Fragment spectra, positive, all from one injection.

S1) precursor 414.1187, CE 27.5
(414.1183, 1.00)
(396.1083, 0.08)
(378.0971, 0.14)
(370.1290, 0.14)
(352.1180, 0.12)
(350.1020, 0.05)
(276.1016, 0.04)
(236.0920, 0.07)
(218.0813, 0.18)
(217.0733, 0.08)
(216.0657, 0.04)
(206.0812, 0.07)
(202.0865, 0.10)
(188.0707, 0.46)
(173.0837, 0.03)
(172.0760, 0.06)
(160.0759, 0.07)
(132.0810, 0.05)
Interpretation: Tentative composition C21H20NO8+. (p = 0.83).
Peak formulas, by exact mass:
m/z 414.1183 C21H20NO8+ (precursor)
m/z 396.1083 C21H18NO7+ (loss of H2O)
m/z 378.0971 C21H16NO6+ (loss of 2 H2O)
m/z 370.1290 C20H20NO6+ (loss of CO2)
m/z 352.1180 C20H18NO5+ (loss of CH2O3)
m/z 276.1016 C18H14NO2+
m/z 236.0920 C12H14NO4+
m/z 218.0813 C12H12NO3+
m/z 217.0733 C12H11NO3+•
m/z 216.0657 C12H10NO3+
m/z 206.0812 C11H12NO3+
m/z 202.0865 C12H12NO2+
m/z 188.0707 C11H10NO2+
m/z 172.0760 C11H10NO+
m/z 160.0759 C10H10NO+
m/z 132.0810 C9H10N+

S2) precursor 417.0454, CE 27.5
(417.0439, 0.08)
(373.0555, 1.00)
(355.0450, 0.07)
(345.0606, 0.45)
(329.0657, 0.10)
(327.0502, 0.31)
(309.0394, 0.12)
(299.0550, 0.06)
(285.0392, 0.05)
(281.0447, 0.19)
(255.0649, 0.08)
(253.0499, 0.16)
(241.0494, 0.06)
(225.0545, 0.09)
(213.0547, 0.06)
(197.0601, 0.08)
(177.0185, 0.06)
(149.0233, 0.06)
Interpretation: Tentative composition C19H13O11+. (p = 0.83).
Peak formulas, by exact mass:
m/z 417.0439 C19H13O11+ (precursor)
m/z 373.0555 C18H13O9+ (loss of CO2)
m/z 355.0450 C18H11O8+ (loss of CH2O3)
m/z 345.0606 C17H13O8+ (loss of C2O3)
m/z 329.0657 C17H13O7+ (loss of C2O4)
m/z 327.0502 C17H11O7+ (loss of C2H2O4)
m/z 309.0394 C17H9O6+
m/z 299.0550 C16H11O6+
m/z 285.0392 C15H9O6+
m/z 281.0447 C16H9O5+
m/z 255.0649 C15H11O4+
m/z 253.0499 C15H9O4+
m/z 241.0494 C14H9O4+
m/z 225.0545 C14H9O3+
m/z 213.0547 C13H9O3+
m/z 197.0601 C13H9O2+
m/z 177.0185 C9H5O4+
m/z 149.0233 C8H5O3+

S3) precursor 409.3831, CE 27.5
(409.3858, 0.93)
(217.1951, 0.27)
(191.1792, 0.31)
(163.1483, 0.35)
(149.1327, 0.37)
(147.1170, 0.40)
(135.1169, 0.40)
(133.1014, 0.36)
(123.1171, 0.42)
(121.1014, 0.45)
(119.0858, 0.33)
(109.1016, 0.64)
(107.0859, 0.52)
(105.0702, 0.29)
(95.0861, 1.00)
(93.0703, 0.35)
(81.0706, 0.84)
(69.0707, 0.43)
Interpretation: The ion is C30H49+. (p = 1.00).
Peak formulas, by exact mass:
m/z 409.3858 C30H49+ (precursor)
m/z 217.1951 C16H25+
m/z 191.1792 C14H23+
m/z 163.1483 C12H19+
m/z 149.1327 C11H17+
m/z 147.1170 C11H15+
m/z 135.1169 C10H15+
m/z 133.1014 C10H13+
m/z 123.1171 C9H15+
m/z 121.1014 C9H13+
m/z 119.0858 C9H11+
m/z 109.1016 C8H13+
m/z 107.0859 C8H11+
m/z 105.0702 C8H9+
m/z 95.0861 C7H11+
m/z 93.0703 C7H9+
m/z 81.0706 C6H9+
m/z 69.0707 C5H9+

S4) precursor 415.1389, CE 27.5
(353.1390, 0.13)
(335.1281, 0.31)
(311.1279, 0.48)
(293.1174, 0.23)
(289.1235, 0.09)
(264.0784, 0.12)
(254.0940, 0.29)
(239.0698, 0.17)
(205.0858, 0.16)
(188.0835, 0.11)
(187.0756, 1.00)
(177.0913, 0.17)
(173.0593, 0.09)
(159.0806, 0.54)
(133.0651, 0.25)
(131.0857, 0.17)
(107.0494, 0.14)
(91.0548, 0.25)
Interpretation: Tentative composition C22H23O8+. (p = 0.87).
Peak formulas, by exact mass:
m/z 353.1390 C21H21O5+ (loss of CH2O3)
m/z 335.1281 C21H19O4+ (loss of CH4O4)
m/z 311.1279 C19H19O4+
m/z 293.1174 C19H17O3+
m/z 289.1235 C20H17O2+
m/z 264.0784 C17H12O3+•
m/z 254.0940 C16H14O3+•
m/z 205.0858 C12H13O3+
m/z 188.0835 C12H12O2+•
m/z 187.0756 C12H11O2+
m/z 177.0913 C11H13O2+
m/z 173.0593 C11H9O2+
m/z 159.0806 C11H11O+
m/z 133.0651 C9H9O+
m/z 131.0857 C10H11+
m/z 107.0494 C7H7O+
m/z 91.0548 C7H7+

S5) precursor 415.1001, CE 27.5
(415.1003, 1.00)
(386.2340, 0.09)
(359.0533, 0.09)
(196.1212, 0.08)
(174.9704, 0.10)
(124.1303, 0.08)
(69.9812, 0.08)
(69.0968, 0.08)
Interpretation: Unassigned.

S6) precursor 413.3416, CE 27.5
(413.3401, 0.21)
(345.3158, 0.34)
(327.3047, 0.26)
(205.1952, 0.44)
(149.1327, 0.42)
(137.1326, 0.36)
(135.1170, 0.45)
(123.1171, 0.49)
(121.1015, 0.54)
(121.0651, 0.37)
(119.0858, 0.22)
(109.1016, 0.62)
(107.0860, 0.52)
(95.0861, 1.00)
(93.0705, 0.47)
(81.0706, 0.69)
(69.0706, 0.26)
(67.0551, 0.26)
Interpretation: The ion is C28H45O2+. (p = 1.00).
Peak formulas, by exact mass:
m/z 413.3401 C28H45O2+ (precursor)
m/z 345.3158 C24H41O+ (loss of C4H4O)
m/z 327.3047 C24H39+ (loss of C4H6O2)
m/z 205.1952 C15H25+
m/z 149.1327 C11H17+
m/z 137.1326 C10H17+
m/z 135.1170 C10H15+
m/z 123.1171 C9H15+
m/z 121.1015 C9H13+
m/z 121.0651 C8H9O+
m/z 119.0858 C9H11+
m/z 109.1016 C8H13+
m/z 107.0860 C8H11+
m/z 95.0861 C7H11+
m/z 93.0705 C7H9+
m/z 81.0706 C6H9+
m/z 69.0706 C5H9+
m/z 67.0551 C5H7+

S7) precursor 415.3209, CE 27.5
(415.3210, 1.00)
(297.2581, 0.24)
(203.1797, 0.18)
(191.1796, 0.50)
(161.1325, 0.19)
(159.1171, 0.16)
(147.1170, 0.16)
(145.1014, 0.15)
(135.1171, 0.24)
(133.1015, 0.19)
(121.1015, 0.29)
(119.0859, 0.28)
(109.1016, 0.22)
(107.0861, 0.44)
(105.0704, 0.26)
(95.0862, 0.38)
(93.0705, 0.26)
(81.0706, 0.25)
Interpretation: Level 3: related to the [M+H-H2O]+ ion of Asiatic Acid, CC1CCC2(C(=O)O)CCC3(C)C(=CCC4C5(C)CC(O)C(O)C(C)(CO)C5CCC43C)C2C1C, with -C3H4O (-56.0262 Da). That gives C27H43O3+. The link is tentative.
Peak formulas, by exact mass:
m/z 415.3210 C27H43O3+ (precursor)
m/z 203.1797 C15H23+
m/z 191.1796 C14H23+
m/z 161.1325 C12H17+
m/z 159.1171 C12H15+
m/z 147.1170 C11H15+
m/z 145.1014 C11H13+
m/z 135.1171 C10H15+
m/z 133.1015 C10H13+
m/z 121.1015 C9H13+
m/z 119.0859 C9H11+
m/z 109.1016 C8H13+
m/z 107.0861 C8H11+
m/z 105.0704 C8H9+
m/z 95.0862 C7H11+
m/z 93.0705 C7H9+
m/z 81.0706 C6H9+

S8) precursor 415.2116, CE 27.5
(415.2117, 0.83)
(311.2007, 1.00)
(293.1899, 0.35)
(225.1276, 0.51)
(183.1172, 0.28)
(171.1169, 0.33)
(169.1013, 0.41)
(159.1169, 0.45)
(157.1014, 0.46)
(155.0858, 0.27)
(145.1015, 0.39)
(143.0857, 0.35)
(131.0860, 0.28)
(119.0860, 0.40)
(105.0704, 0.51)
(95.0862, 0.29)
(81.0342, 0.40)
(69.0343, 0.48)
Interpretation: The ion is C24H31O6+. (p = 0.98).
Peak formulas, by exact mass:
m/z 415.2117 C24H31O6+ (precursor)
m/z 311.2007 C21H27O2+
m/z 293.1899 C21H25O+
m/z 225.1276 C16H17O+
m/z 183.1172 C14H15+
m/z 171.1169 C13H15+
m/z 169.1013 C13H13+
m/z 159.1169 C12H15+
m/z 157.1014 C12H13+
m/z 155.0858 C12H11+
m/z 145.1015 C11H13+
m/z 143.0857 C11H11+
m/z 131.0860 C10H11+
m/z 119.0860 C9H11+
m/z 105.0704 C8H9+
m/z 95.0862 C7H11+
m/z 81.0342 C5H5O+
m/z 69.0343 C4H5O+

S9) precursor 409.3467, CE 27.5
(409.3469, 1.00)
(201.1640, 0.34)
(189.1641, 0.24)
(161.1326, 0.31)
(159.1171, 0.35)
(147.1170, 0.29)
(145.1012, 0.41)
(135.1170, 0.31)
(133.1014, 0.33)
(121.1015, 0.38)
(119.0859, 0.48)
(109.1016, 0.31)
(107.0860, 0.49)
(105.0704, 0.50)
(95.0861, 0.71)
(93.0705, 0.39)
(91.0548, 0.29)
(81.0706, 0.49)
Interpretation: The ion is C29H45O+. (p = 0.99).
Peak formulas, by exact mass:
m/z 409.3469 C29H45O+ (precursor)
m/z 201.1640 C15H21+
m/z 189.1641 C14H21+
m/z 161.1326 C12H17+
m/z 159.1171 C12H15+
m/z 147.1170 C11H15+
m/z 145.1012 C11H13+
m/z 135.1170 C10H15+
m/z 133.1014 C10H13+
m/z 121.1015 C9H13+
m/z 119.0859 C9H11+
m/z 109.1016 C8H13+
m/z 107.0860 C8H11+
m/z 105.0704 C8H9+
m/z 95.0861 C7H11+
m/z 93.0705 C7H9+
m/z 91.0548 C7H7+
m/z 81.0706 C6H9+

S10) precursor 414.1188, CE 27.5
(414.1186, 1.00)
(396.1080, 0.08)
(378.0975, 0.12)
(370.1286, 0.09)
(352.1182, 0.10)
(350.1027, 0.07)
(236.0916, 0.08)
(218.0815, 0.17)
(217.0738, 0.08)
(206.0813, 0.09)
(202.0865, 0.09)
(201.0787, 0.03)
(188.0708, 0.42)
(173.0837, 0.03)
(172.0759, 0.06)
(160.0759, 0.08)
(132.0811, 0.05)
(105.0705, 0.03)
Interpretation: Tentative composition C21H20NO8+. (p = 0.83).
Peak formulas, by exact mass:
m/z 414.1186 C21H20NO8+ (precursor)
m/z 396.1080 C21H18NO7+ (loss of H2O)
m/z 378.0975 C21H16NO6+ (loss of 2 H2O)
m/z 370.1286 C20H20NO6+ (loss of CO2)
m/z 352.1182 C20H18NO5+ (loss of CH2O3)
m/z 350.1027 C20H16NO5+ (loss of CH2O2 + H2O)
m/z 236.0916 C12H14NO4+
m/z 218.0815 C12H12NO3+
m/z 217.0738 C12H11NO3+•
m/z 206.0813 C11H12NO3+
m/z 202.0865 C12H12NO2+
m/z 188.0708 C11H10NO2+
m/z 172.0759 C11H10NO+
m/z 160.0759 C10H10NO+
m/z 132.0811 C9H10N+
m/z 105.0705 C8H9+

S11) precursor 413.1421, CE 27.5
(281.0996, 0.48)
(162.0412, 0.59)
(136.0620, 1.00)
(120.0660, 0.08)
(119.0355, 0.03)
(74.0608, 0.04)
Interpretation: C15H20N6O8, seen as [M+H]+. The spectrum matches N6-Threonylcarbamoyladenosine, CC(O)C(NC(=O)Nc1ncnc2c1ncn2C1OC(CO)C(O)C1O)C(=O)O (MSI level 2). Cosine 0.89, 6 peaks.
Peak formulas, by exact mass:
m/z 281.0996 C10H13N6O4+ (*n1cnc2c(NC(=O)NC(C(=O)O)C(C)O)ncnc21)
m/z 162.0412 C6H4N5O+
m/z 136.0620 C5H6N5+ protonated adenine
m/z 120.0660 C4H10NO3+ (*NC(C(=O)O)C(C)O)
m/z 119.0355 C5H3N4+
m/z 74.0608 C3H8NO+

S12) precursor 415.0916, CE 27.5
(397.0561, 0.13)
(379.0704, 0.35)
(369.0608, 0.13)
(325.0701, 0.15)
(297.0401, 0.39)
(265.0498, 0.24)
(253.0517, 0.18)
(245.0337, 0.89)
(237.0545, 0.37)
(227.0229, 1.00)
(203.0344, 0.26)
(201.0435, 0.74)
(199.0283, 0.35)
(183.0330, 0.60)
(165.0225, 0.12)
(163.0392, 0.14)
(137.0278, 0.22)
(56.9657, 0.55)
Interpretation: Not annotated.

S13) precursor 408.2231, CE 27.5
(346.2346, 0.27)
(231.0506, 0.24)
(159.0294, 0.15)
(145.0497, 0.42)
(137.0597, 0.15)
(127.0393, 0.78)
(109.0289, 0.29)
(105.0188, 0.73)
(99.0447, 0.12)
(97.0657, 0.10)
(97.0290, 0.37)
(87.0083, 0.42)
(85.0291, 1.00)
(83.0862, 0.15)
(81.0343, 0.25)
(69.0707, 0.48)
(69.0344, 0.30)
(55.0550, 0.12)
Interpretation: Ion C18H34NO9+, likely [M+NH4]+ of C18H30O9; structure open. (p = 0.98).
Peak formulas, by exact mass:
m/z 159.0294 C6H7O5+
m/z 145.0497 C6H9O4+
m/z 137.0597 C8H9O2+
m/z 127.0393 C6H7O3+
m/z 109.0289 C6H5O2+
m/z 105.0188 C3H5O4+
m/z 99.0447 C5H7O2+
m/z 97.0657 C6H9O+
m/z 97.0290 C5H5O2+
m/z 87.0083 C3H3O3+
m/z 85.0291 C4H5O2+
m/z 83.0862 C6H11+
m/z 81.0343 C5H5O+
m/z 69.0707 C5H9+
m/z 69.0344 C4H5O+
m/z 55.0550 C4H7+

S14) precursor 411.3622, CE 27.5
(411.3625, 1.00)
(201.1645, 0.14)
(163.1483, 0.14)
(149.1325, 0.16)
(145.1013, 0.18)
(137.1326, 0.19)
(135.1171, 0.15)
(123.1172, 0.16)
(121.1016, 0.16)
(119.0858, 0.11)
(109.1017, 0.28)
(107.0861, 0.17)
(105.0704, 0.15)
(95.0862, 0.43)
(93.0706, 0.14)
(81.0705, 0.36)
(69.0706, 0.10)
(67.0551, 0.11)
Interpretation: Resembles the [M+H-2H2O]+ spectrum of Protopanaxadiol (CC(C)=CCCC(C)(O)C1CCC2(C)C1C(O)CC1C3(C)CCC(O)C(C)(C)C3CCC12C, m/z 425.3778); the precursor differs by -CH2. That gives C29H47O+. The link is tentative.
Peak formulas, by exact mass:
m/z 411.3625 C29H47O+ (precursor)
m/z 201.1645 C15H21+
m/z 163.1483 C12H19+
m/z 149.1325 C11H17+
m/z 145.1013 C11H13+
m/z 137.1326 C10H17+
m/z 135.1171 C10H15+
m/z 123.1172 C9H15+
m/z 121.1016 C9H13+
m/z 119.0858 C9H11+
m/z 109.1017 C8H13+
m/z 107.0861 C8H11+
m/z 105.0704 C8H9+
m/z 95.0862 C7H11+
m/z 93.0706 C7H9+
m/z 81.0705 C6H9+
m/z 69.0706 C5H9+
m/z 67.0551 C5H7+

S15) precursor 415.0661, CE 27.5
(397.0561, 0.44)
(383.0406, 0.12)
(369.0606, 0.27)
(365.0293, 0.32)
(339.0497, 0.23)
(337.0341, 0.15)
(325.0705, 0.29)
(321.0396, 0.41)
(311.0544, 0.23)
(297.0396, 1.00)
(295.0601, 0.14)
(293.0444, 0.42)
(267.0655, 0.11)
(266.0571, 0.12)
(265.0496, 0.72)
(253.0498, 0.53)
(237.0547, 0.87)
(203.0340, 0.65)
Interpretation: The ion is C20H15O10+. (p = 0.99).
Peak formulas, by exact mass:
m/z 397.0561 C20H13O9+ (loss of H2O)
m/z 383.0406 C19H11O9+ (loss of CH4O)
m/z 369.0606 C19H13O8+ (loss of CH2O2)
m/z 339.0497 C18H11O7+ (loss of C2H4O3)
m/z 325.0705 C18H13O6+ (loss of C2H2O4)
m/z 297.0396 C16H9O6+
m/z 295.0601 C17H11O5+
m/z 293.0444 C17H9O5+
m/z 267.0655 C16H11O4+
m/z 266.0571 C16H10O4+•
m/z 265.0496 C16H9O4+
m/z 253.0498 C15H9O4+
m/z 237.0547 C15H9O3+
m/z 203.0340 C11H7O4+

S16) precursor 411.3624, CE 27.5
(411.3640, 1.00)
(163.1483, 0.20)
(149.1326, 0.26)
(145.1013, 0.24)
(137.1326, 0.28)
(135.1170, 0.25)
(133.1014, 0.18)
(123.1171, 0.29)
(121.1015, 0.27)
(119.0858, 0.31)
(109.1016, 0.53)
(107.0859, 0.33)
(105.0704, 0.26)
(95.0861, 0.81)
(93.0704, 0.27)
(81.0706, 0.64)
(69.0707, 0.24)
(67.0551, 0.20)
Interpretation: The ion is C29H47O+. (p = 0.99).
Peak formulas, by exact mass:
m/z 411.3640 C29H47O+ (precursor)
m/z 163.1483 C12H19+
m/z 149.1326 C11H17+
m/z 145.1013 C11H13+
m/z 137.1326 C10H17+
m/z 135.1170 C10H15+
m/z 133.1014 C10H13+
m/z 123.1171 C9H15+
m/z 121.1015 C9H13+
m/z 119.0858 C9H11+
m/z 109.1016 C8H13+
m/z 107.0859 C8H11+
m/z 105.0704 C8H9+
m/z 95.0861 C7H11+
m/z 93.0704 C7H9+
m/z 81.0706 C6H9+
m/z 69.0707 C5H9+
m/z 67.0551 C5H7+

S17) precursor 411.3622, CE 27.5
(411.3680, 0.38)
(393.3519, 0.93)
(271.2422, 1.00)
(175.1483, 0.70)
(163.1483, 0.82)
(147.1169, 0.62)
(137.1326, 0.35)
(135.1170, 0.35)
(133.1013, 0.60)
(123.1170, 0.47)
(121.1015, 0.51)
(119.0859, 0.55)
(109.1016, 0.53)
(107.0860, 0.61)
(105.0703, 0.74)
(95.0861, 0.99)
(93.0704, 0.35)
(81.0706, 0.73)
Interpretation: Level 3: related to the [M+H-2H2O]+ ion of Protopanaxatriol, CC(C)=CCCC(C)(O)C1CCC2(C)C1C(O)CC1C3(C)CCC(O)C(C)(C)C3C(O)CC12C, with -CH2O (-30.0106 Da). Ion formula C29H47O+. The link is tentative.
Peak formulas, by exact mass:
m/z 411.3680 C29H47O+ (precursor)
m/z 393.3519 C29H45+ (loss of H2O)
m/z 271.2422 C20H31+
m/z 175.1483 C13H19+
m/z 163.1483 C12H19+
m/z 147.1169 C11H15+
m/z 137.1326 C10H17+
m/z 135.1170 C10H15+
m/z 133.1013 C10H13+
m/z 123.1170 C9H15+
m/z 121.1015 C9H13+
m/z 119.0859 C9H11+
m/z 109.1016 C8H13+
m/z 107.0860 C8H11+
m/z 105.0703 C8H9+
m/z 95.0861 C7H11+
m/z 93.0704 C7H9+
m/z 81.0706 C6H9+

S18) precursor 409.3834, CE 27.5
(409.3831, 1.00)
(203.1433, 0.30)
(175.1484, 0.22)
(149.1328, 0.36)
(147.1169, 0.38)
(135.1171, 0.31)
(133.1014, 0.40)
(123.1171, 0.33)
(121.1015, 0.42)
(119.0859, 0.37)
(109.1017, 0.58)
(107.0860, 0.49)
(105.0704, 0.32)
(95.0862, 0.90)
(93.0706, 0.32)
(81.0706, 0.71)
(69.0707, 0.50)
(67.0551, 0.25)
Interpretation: The ion is C30H49+. (p = 1.00).
Peak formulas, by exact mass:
m/z 409.3831 C30H49+ (precursor)
m/z 175.1484 C13H19+
m/z 149.1328 C11H17+
m/z 147.1169 C11H15+
m/z 135.1171 C10H15+
m/z 133.1014 C10H13+
m/z 123.1171 C9H15+
m/z 121.1015 C9H13+
m/z 119.0859 C9H11+
m/z 109.1017 C8H13+
m/z 107.0860 C8H11+
m/z 105.0704 C8H9+
m/z 95.0862 C7H11+
m/z 93.0706 C7H9+
m/z 81.0706 C6H9+
m/z 69.0707 C5H9+
m/z 67.0551 C5H7+

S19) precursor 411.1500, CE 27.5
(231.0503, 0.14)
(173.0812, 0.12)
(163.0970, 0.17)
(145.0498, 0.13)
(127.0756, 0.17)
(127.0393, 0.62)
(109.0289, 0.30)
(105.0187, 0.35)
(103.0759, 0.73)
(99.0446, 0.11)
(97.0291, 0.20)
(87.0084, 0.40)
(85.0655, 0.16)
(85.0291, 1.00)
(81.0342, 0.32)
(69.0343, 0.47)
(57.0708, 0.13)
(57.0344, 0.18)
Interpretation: Ion C16H27O12+, likely [M+H]+ of C16H26O12; structure open. (p = 0.99).
Peak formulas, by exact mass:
m/z 231.0503 C9H11O7+
m/z 173.0812 C8H13O4+
m/z 163.0970 C7H15O4+
m/z 145.0498 C6H9O4+
m/z 127.0756 C7H11O2+
m/z 127.0393 C6H7O3+
m/z 109.0289 C6H5O2+
m/z 105.0187 C3H5O4+
m/z 103.0759 C5H11O2+
m/z 99.0446 C5H7O2+
m/z 97.0291 C5H5O2+
m/z 87.0084 C3H3O3+
m/z 85.0655 C5H9O+
m/z 85.0291 C4H5O2+
m/z 81.0342 C5H5O+
m/z 69.0343 C4H5O+
m/z 57.0708 C4H9+
m/z 57.0344 C3H5O+

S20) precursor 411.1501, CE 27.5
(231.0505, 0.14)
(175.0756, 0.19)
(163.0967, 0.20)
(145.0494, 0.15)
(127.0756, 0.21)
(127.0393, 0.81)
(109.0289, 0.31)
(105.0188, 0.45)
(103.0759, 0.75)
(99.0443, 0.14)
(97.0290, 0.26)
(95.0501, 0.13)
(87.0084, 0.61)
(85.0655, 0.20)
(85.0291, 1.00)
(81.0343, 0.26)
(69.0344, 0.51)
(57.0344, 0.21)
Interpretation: Ion C16H27O12+, likely [M+H]+ of C16H26O12; structure open. (p = 0.98).
Peak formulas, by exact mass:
m/z 231.0505 C9H11O7+
m/z 175.0756 C11H11O2+
m/z 163.0967 C7H15O4+
m/z 145.0494 C6H9O4+
m/z 127.0756 C7H11O2+
m/z 127.0393 C6H7O3+
m/z 109.0289 C6H5O2+
m/z 105.0188 C3H5O4+
m/z 103.0759 C5H11O2+
m/z 99.0443 C5H7O2+
m/z 97.0290 C5H5O2+
m/z 95.0501 C6H7O+
m/z 87.0084 C3H3O3+
m/z 85.0655 C5H9O+
m/z 85.0291 C4H5O2+
m/z 81.0343 C5H5O+
m/z 69.0344 C4H5O+
m/z 57.0344 C3H5O+

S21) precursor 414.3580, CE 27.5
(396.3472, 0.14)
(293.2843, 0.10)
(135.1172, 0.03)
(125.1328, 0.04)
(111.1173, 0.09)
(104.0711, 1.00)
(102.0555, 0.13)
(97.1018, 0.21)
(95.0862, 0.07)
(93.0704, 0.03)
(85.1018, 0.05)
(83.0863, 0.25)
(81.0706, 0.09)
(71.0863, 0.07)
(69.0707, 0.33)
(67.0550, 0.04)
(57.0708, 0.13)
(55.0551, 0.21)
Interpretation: The ion is C24H48NO4+. (p = 1.00).
Peak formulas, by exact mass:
m/z 396.3472 C24H46NO3+ (loss of H2O)
m/z 293.2843 C20H37O+
m/z 111.1173 C8H15+
m/z 104.0711 C4H10NO2+
m/z 102.0555 C4H8NO2+
m/z 97.1018 C7H13+
m/z 95.0862 C7H11+
m/z 85.1018 C6H13+
m/z 83.0863 C6H11+
m/z 81.0706 C6H9+
m/z 71.0863 C5H11+
m/z 69.0707 C5H9+
m/z 67.0550 C5H7+
m/z 57.0708 C4H9+
m/z 55.0551 C4H7+

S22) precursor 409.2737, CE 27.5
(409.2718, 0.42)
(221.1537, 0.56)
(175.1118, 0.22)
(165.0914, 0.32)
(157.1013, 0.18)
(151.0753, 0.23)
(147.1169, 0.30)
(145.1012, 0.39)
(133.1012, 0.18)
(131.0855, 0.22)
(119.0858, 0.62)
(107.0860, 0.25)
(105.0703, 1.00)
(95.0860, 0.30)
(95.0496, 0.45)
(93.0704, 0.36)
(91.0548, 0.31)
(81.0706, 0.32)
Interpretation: The ion is C27H37O3+. (p = 0.99).
Peak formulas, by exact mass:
m/z 409.2718 C27H37O3+ (precursor)
m/z 221.1537 C14H21O2+
m/z 175.1118 C12H15O+
m/z 165.0914 C10H13O2+
m/z 157.1013 C12H13+
m/z 151.0753 C9H11O2+
m/z 147.1169 C11H15+
m/z 145.1012 C11H13+
m/z 133.1012 C10H13+
m/z 131.0855 C10H11+
m/z 119.0858 C9H11+
m/z 107.0860 C8H11+
m/z 105.0703 C8H9+
m/z 95.0860 C7H11+
m/z 95.0496 C6H7O+
m/z 93.0704 C7H9+
m/z 91.0548 C7H7+
m/z 81.0706 C6H9+

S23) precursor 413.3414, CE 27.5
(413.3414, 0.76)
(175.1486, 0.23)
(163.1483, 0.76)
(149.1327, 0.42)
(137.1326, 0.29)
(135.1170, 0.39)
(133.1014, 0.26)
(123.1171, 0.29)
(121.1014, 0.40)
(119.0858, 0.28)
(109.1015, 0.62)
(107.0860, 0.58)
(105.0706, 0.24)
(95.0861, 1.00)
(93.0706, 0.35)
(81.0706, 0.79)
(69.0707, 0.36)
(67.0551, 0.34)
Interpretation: The ion is C28H45O2+. (p = 1.00).
Peak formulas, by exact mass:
m/z 413.3414 C28H45O2+ (precursor)
m/z 175.1486 C13H19+
m/z 163.1483 C12H19+
m/z 149.1327 C11H17+
m/z 137.1326 C10H17+
m/z 135.1170 C10H15+
m/z 133.1014 C10H13+
m/z 123.1171 C9H15+
m/z 121.1014 C9H13+
m/z 119.0858 C9H11+
m/z 109.1015 C8H13+
m/z 107.0860 C8H11+
m/z 105.0706 C8H9+
m/z 95.0861 C7H11+
m/z 93.0706 C7H9+
m/z 81.0706 C6H9+
m/z 69.0707 C5H9+
m/z 67.0551 C5H7+

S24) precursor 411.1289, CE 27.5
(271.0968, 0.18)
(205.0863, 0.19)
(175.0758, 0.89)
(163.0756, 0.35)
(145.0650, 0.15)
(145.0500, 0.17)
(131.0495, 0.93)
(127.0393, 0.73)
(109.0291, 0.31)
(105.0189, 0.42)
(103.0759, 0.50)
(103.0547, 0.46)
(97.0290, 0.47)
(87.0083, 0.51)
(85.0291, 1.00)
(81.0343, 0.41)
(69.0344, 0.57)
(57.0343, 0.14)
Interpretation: Tentative composition C19H23O10+. (p = 0.82).
Peak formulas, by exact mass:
m/z 271.0968 C16H15O4+
m/z 205.0863 C12H13O3+
m/z 175.0758 C11H11O2+
m/z 163.0756 C10H11O2+
m/z 145.0650 C10H9O+
m/z 145.0500 C6H9O4+
m/z 131.0495 C9H7O+
m/z 127.0393 C6H7O3+
m/z 109.0291 C6H5O2+
m/z 105.0189 C3H5O4+
m/z 103.0759 C5H11O2+
m/z 103.0547 C8H7+
m/z 97.0290 C5H5O2+
m/z 87.0083 C3H3O3+
m/z 85.0291 C4H5O2+
m/z 81.0343 C5H5O+
m/z 69.0344 C4H5O+
m/z 57.0343 C3H5O+

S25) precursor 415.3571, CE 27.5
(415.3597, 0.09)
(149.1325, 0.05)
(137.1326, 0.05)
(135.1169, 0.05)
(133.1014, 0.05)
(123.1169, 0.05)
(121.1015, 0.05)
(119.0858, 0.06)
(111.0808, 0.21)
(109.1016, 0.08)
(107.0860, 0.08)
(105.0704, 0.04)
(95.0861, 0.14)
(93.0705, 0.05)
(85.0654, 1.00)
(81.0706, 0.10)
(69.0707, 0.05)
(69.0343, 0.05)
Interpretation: The ion is C28H47O2+. (p = 1.00).
Peak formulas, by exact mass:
m/z 415.3597 C28H47O2+ (precursor)
m/z 149.1325 C11H17+
m/z 137.1326 C10H17+
m/z 135.1169 C10H15+
m/z 133.1014 C10H13+
m/z 123.1169 C9H15+
m/z 121.1015 C9H13+
m/z 119.0858 C9H11+
m/z 111.0808 C7H11O+
m/z 109.1016 C8H13+
m/z 107.0860 C8H11+
m/z 105.0704 C8H9+
m/z 95.0861 C7H11+
m/z 93.0705 C7H9+
m/z 85.0654 C5H9O+
m/z 81.0706 C6H9+
m/z 69.0707 C5H9+
m/z 69.0343 C4H5O+

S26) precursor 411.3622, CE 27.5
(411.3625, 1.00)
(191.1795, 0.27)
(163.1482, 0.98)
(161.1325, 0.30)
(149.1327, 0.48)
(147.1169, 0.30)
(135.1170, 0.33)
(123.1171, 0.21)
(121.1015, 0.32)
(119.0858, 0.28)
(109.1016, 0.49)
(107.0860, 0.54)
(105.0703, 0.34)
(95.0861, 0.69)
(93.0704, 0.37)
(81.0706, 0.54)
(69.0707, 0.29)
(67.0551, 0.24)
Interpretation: The ion is C29H47O+. (p = 1.00).
Peak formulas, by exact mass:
m/z 411.3625 C29H47O+ (precursor)
m/z 191.1795 C14H23+
m/z 163.1482 C12H19+
m/z 161.1325 C12H17+
m/z 149.1327 C11H17+
m/z 147.1169 C11H15+
m/z 135.1170 C10H15+
m/z 123.1171 C9H15+
m/z 121.1015 C9H13+
m/z 119.0858 C9H11+
m/z 109.1016 C8H13+
m/z 107.0860 C8H11+
m/z 105.0703 C8H9+
m/z 95.0861 C7H11+
m/z 93.0704 C7H9+
m/z 81.0706 C6H9+
m/z 69.0707 C5H9+
m/z 67.0551 C5H7+

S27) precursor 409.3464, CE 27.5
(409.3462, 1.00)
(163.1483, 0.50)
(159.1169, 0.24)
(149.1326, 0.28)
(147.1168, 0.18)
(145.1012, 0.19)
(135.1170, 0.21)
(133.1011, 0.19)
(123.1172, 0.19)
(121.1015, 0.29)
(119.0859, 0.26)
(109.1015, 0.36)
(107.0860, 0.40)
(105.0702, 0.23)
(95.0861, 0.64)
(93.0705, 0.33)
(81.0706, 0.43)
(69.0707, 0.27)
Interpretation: The ion is C29H45O+. (p = 1.00).
Peak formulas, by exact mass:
m/z 409.3462 C29H45O+ (precursor)
m/z 163.1483 C12H19+
m/z 159.1169 C12H15+
m/z 149.1326 C11H17+
m/z 147.1168 C11H15+
m/z 145.1012 C11H13+
m/z 135.1170 C10H15+
m/z 133.1011 C10H13+
m/z 123.1172 C9H15+
m/z 121.1015 C9H13+
m/z 119.0859 C9H11+
m/z 109.1015 C8H13+
m/z 107.0860 C8H11+
m/z 105.0702 C8H9+
m/z 95.0861 C7H11+
m/z 93.0705 C7H9+
m/z 81.0706 C6H9+
m/z 69.0707 C5H9+

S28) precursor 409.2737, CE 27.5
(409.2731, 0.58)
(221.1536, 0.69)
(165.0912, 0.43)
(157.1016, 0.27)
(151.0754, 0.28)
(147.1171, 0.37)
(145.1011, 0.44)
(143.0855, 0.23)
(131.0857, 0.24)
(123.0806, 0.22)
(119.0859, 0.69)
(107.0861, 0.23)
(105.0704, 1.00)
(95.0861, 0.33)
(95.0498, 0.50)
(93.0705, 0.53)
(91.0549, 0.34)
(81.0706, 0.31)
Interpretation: The ion is C27H37O3+. (p = 0.99).
Peak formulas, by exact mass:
m/z 409.2731 C27H37O3+ (precursor)
m/z 221.1536 C14H21O2+
m/z 165.0912 C10H13O2+
m/z 157.1016 C12H13+
m/z 151.0754 C9H11O2+
m/z 147.1171 C11H15+
m/z 145.1011 C11H13+
m/z 143.0855 C11H11+
m/z 131.0857 C10H11+
m/z 123.0806 C8H11O+
m/z 119.0859 C9H11+
m/z 107.0861 C8H11+
m/z 105.0704 C8H9+
m/z 95.0861 C7H11+
m/z 95.0498 C6H7O+
m/z 93.0705 C7H9+
m/z 91.0549 C7H7+
m/z 81.0706 C6H9+

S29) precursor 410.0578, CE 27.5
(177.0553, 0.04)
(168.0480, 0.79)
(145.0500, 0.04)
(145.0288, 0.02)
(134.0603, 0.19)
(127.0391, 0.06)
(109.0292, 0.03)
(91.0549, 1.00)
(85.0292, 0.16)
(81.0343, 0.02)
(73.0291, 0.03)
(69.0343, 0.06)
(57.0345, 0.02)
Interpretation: Neutral formula C14H19NO9S2 ([M+H]+); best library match Benzyl glucosinolate, SMILES O=S(=O)(O)ON=C(Cc1ccccc1)SC1OC(CO)C(O)C(O)C1O. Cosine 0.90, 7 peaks.
Peak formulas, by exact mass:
m/z 168.0480 C8H10NOS+
m/z 134.0603 C8H8NO+
m/z 127.0391 C6H7O3+
m/z 91.0549 C7H7+ benzyl/tropylium
m/z 85.0292 C4H5O2+
m/z 81.0343 C5H5O+
m/z 73.0291 C3H5O2+
m/z 69.0343 C4H5O+

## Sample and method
Source given for the study: Adiantum capillus-veneris
MS platform: Q Exactive
Study: Reference metabolome of Adiantum capillus-veneris, several tissues, redundant spectra removed
